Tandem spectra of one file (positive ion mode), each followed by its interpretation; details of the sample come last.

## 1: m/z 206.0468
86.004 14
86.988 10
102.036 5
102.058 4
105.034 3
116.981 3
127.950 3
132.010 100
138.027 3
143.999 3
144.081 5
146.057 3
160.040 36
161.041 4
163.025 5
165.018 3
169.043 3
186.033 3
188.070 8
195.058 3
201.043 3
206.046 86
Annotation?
Ion C7H12NO4S+, likely [M+H]+ of C7H11NO4S; structure open. Likely class: Carboxylic acids and derivatives. Observed at 3.4 min.
Candidates for C7H11NO4S [M+H]+, with the chance of each: 0.18 2-ethoxycarbonyl-1,3-thiazolidine-4-carboxylic acid, CCOC(=O)C1NC(C(=O)O)CS1; 0.09 CC(C(=O)O)C1NC(C(=O)O)CS1 (in silico); 0.73 none of these
Peak assignments: 86.004 = C3H4NS+; 86.988 = C3H3OS+; 102.036 = C4H8NS+; 132.010 = C4H6NO2S+ (C3H6O2 lost); 160.040 = C6H10NO2S+ (CH2O2 lost); 206.046 = C7H12NO4S+ precursor

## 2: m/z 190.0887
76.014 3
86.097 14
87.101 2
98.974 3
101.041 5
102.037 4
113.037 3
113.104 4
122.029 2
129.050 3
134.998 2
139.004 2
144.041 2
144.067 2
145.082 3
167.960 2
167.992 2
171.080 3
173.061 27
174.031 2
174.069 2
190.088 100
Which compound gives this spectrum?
Ion C8H16NO2S+, likely [M+H]+ of C8H15NO2S; structure open. Observed at 3.6 min.
Peak assignments: 86.097 = C5H12N+; 101.041 = C5H9S+ (C3H7NO2 lost); 102.037 = C4H8NS+ (C4H8O2 lost); 173.061 = C8H13O2S+ (NH3 lost); 190.088 = C8H16NO2S+ precursor

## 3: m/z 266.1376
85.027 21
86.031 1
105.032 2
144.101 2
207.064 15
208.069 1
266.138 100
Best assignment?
Ion formula C14H20NO4+; adduct and structure open. Observed at 3.6 min.
Peak assignments: 85.027 = C4H5O2+; 105.032 = C7H5O+; 144.101 = C7H14NO2+; 207.064 = C11H11O4+ (C3H9N lost); 266.138 = C14H20NO4+ precursor

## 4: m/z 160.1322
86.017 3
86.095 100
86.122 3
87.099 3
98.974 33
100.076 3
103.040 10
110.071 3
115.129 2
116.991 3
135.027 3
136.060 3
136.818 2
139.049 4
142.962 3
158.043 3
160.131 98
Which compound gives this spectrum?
Ion formula C8H18NO2+; adduct and structure open. Observed at 3.6 min.
Peak assignments: 86.095 = C5H12N+ (C3H6O2 lost); 160.131 = C8H18NO2+ precursor

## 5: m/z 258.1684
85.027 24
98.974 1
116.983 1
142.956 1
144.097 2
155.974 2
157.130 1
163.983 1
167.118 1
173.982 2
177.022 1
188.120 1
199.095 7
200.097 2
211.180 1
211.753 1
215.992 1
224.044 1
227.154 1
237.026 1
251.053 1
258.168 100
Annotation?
Ion formula C13H24NO4+; adduct and structure open. Likely class: Fatty Acyls. Observed at 3.8 min.
Peak assignments: 85.027 = C4H5O2+; 199.095 = C10H15O4+ (C3H9N lost); 258.168 = C13H24NO4+ precursor

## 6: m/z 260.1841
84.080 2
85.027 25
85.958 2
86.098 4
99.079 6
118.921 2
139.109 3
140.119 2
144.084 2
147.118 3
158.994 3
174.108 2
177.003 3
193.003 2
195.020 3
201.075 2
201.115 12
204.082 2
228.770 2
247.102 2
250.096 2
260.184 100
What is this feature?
Ion formula C13H26NO4+; adduct and structure open. Likely class: Fatty Acyls. Observed at 4.0 min.
Peak assignments: 84.080 = C5H10N+; 85.027 = C4H5O2+; 99.079 = C6H11O+; 260.184 = C13H26NO4+ precursor

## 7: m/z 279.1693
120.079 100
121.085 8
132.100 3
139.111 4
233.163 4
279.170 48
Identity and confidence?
Level 2: H-Phe-Leu-OH | C15H22N2O3 | [M+H]+ | C(C(C)C)C(NC(=O)C(N)Cc1ccccc1)C(=O)O The spectrum does not separate it from Phenylalanylisoleucine (CCC(C)C(NC(=O)C(N)Cc1ccccc1)C(=O)O). Class: Carboxylic acids and derivatives. Observed at 4.1 min.
Peak assignments: 120.079 = C8H10N+; 132.100 = C6H14NO2+; 233.163 = C14H21N2O+ (CH2O2 lost); 279.170 = C15H23N2O3+ precursor

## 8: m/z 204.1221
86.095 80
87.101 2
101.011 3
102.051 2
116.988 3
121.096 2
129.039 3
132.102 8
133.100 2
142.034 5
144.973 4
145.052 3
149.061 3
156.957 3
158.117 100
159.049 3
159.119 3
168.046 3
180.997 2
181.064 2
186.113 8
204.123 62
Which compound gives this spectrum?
Ion formula C9H18NO4+; adduct and structure open. Likely class: Carboxylic acids and derivatives. Observed at 4.1 min.
Peak assignments: 86.095 = C5H12N+; 132.102 = C6H14NO2+ (C3H4O2 lost); 158.117 = C8H16NO2+ (CH2O2 lost); 186.113 = C9H16NO3+ (H2O lost); 204.123 = C9H18NO4+ precursor

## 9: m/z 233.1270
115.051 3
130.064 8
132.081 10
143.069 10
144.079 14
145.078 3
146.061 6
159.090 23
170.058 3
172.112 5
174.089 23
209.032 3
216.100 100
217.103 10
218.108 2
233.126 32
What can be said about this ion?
Neutral formula C13H16N2O2 ([M+H]+); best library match Tryptophan ethyl ester, SMILES CCOC(=O)C(N)Cc1c[nH]c2ccccc12. Compound class: Organic acids and derivatives / Carboxylic acids and derivatives. Observed at 4.3 min.
Peak assignments: 130.064 = C9H8N+ indolylmethyl (quinolinium); 132.081 = C9H10N+; 144.079 = C10H10N+ (C3H7NO2 lost); 159.090 = C10H11N2+ tryptophan immonium; 170.058 = C11H8NO+ (C2H9NO lost); 172.112 = C12H14N+ (CH3NO2 lost); 174.089 = C11H12NO+ (C2H5NO lost); 216.100 = C13H14NO2+ (NH3 lost); 233.126 = C13H17N2O2+ precursor

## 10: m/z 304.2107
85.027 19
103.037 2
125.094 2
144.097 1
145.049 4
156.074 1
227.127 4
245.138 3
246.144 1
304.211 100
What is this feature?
Ion formula C15H30NO5+; adduct and structure open. Likely class: Fatty Acyls. Observed at 4.3 min.
Peak assignments: 85.027 = C4H5O2+; 125.094 = C8H13O+; 145.049 = C6H9O4+; 227.127 = C12H19O4+ (C3H11NO lost); 245.138 = C12H21O5+ (C3H9N lost); 304.211 = C15H30NO5+ precursor

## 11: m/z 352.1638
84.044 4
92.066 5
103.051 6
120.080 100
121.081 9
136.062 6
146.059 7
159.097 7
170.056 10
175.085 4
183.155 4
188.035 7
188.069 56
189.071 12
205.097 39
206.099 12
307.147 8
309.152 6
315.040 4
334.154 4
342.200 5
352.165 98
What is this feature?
Level 3: C20H21N3O3 | [M+H]+ | H-phe-trp-oh or isomer | NC(Cc1ccccc1)C(=O)NC(Cc1c[nH]c2ccccc12)C(=O)O. (Carboxylic acids and derivatives). Observed at 4.4 min.
Peak assignments: 84.044 = C4H6NO+; 120.080 = C8H10N+; 146.059 = C9H8NO+; 175.085 = C10H11N2O+; 188.069 = C11H10NO2+; 205.097 = C11H13N2O2+; 352.165 = C20H22N3O3+ precursor

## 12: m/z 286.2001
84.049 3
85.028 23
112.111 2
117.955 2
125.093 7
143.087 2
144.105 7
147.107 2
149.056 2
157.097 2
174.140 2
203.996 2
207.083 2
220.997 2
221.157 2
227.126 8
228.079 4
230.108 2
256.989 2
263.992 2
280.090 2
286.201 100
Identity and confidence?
Ion formula C15H28NO4+; adduct and structure open. Likely class: Fatty Acyls. Observed at 4.9 min.
Peak assignments: 85.028 = C4H5O2+; 112.111 = C7H14N+; 227.126 = C12H19O4+ (C3H9N lost); 286.201 = C15H28NO4+ precursor

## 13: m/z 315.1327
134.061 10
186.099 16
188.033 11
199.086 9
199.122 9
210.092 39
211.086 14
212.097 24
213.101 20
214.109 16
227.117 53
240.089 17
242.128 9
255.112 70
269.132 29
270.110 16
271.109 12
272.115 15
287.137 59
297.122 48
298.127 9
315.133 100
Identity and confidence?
Ion C17H19N2O4+, likely [M+H]+ of C17H18N2O4; structure open. Observed at 5.1 min.
Candidates for C17H18N2O4 [M+H]+, with the chance of each: 0.18 C=CC1=C(C)C(=O)NC1=Cc1[nH]c(C=O)c(CCC(=O)O)c1C; 0.12 C=CC1=C(C)C(=Cc2[nH]c(C=O)c(CCC(=O)O)c2C)NC1=O; 0.70 none of these
Peak assignments: 188.033 = C10H6NO3+; 199.086 = C12H11N2O+; 199.122 = C13H15N2+; 210.092 = C14H12NO+; 211.086 = C13H11N2O+; 213.101 = C13H13N2O+; 227.117 = C14H15N2O+ (C3H4O3 lost); 255.112 = C15H15N2O2+ (C2H4O2 lost); 270.110 = C16H16NO3+ (CH3NO lost); 287.137 = C16H19N2O3+ (CO lost); 297.122 = C17H17N2O3+ (H2O lost); 315.133 = C17H19N2O4+ precursor

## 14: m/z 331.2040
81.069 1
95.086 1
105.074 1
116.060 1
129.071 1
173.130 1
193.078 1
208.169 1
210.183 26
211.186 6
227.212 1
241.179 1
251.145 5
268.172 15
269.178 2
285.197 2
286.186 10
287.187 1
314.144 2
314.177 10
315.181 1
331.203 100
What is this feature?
Ion formula C16H31N2O3S+; adduct and structure open. Likely class: Carboxylic acids and derivatives. Observed at 5.3 min.
Peak assignments: 81.069 = C6H9+; 95.086 = C7H11+; 129.071 = C7H13S+; 173.130 = C13H17+; 208.169 = C13H22NO+; 210.183 = C13H24NO+; 227.212 = C13H27N2O+; 241.179 = C14H25O3+ (C2H6N2S lost); 251.145 = C15H23OS+ (CH8N2O2 lost); 268.172 = C15H26NOS+ (CH5NO2 lost); 285.197 = C15H29N2OS+ (CH2O2 lost); 314.177 = C16H28NO3S+ (NH3 lost); 331.203 = C16H31N2O3S+ precursor

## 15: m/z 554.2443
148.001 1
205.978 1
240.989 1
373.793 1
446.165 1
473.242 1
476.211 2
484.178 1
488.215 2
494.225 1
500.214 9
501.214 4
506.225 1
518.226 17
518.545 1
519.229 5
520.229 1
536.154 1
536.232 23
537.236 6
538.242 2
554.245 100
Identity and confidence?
Precursor ion composition C27H34FN7O3P+; no structure assigned. Observed at 5.3 min.

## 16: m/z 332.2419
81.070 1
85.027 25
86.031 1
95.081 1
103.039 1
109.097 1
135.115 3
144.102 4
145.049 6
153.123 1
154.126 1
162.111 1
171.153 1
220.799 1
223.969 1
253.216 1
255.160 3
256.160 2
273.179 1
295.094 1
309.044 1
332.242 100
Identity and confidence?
[M+H]+ of CAR 10:0;O, C17H33NO5 (rule-based lipid annotation). Observed at 5.4 min.
Peak assignments: 85.027 = C4H5O2+; 103.039 = C4H7O3+; 135.115 = C10H15+; 144.102 = C7H14NO2+; 145.049 = C6H9O4+; 162.111 = C7H16NO3+; 332.242 = C17H34NO5+ precursor

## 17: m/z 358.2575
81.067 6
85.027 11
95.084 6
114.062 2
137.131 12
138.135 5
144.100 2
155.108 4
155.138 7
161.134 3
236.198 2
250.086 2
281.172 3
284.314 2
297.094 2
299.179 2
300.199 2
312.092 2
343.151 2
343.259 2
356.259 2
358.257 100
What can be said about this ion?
Level 3: CAR 12:1;O | C19H35NO5 | [M+H]+. Observed at 6.0 min.
Peak assignments: 85.027 = C4H5O2+; 95.084 = C7H11+; 137.131 = C10H17+; 144.100 = C7H14NO2+; 236.198 = C15H26NO+; 281.172 = C16H25O4+ (C3H11NO lost); 358.257 = C19H36NO5+ precursor

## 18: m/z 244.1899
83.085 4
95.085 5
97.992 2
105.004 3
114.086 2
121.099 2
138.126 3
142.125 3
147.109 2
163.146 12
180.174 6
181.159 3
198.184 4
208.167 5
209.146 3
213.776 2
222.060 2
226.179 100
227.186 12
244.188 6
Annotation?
Ion C13H26NO3+, likely [M+H]+ of C13H25NO3; structure open. Observed at 6.0 min.
Peak assignments: 83.085 = C6H11+; 95.085 = C7H11+; 180.174 = C12H22N+ (CH2O2 + H2O lost); 208.167 = C13H22NO+ (2 H2O lost); 226.179 = C13H24NO2+ (H2O lost); 244.188 = C13H26NO3+ precursor

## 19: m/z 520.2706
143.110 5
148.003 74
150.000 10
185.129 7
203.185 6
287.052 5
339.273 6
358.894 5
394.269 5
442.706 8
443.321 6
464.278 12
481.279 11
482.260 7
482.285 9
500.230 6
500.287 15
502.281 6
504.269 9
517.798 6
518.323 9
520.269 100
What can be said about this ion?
Ion formula C26H43NNaO6S+; adduct and structure open. Likely class: Steroids and steroid derivatives. Another ion of the same compound would help confirm this. Observed at 6.1 min.
Peak assignments: 394.269 = C24H37NNaO2+; 520.269 = C26H43NNaO6S+ precursor

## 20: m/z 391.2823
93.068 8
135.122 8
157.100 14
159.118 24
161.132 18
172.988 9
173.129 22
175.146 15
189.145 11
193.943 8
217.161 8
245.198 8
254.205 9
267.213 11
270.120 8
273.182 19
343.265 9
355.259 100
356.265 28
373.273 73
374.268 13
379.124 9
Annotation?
Ion formula C24H39O4+; adduct and structure open. Likely class: Steroids and steroid derivatives. Observed at 6.3 min.
Peak assignments: 157.100 = C12H13+; 161.132 = C12H17+; 273.182 = C18H25O2+; 355.259 = C24H35O2+ (2 H2O lost); 373.273 = C24H37O3+ (H2O lost)

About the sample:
Organism: Mus musculus
Instrument: maXis
Health: autism spectrum disorder model
Study: CalTech murine model autism study 1st set
Keywords: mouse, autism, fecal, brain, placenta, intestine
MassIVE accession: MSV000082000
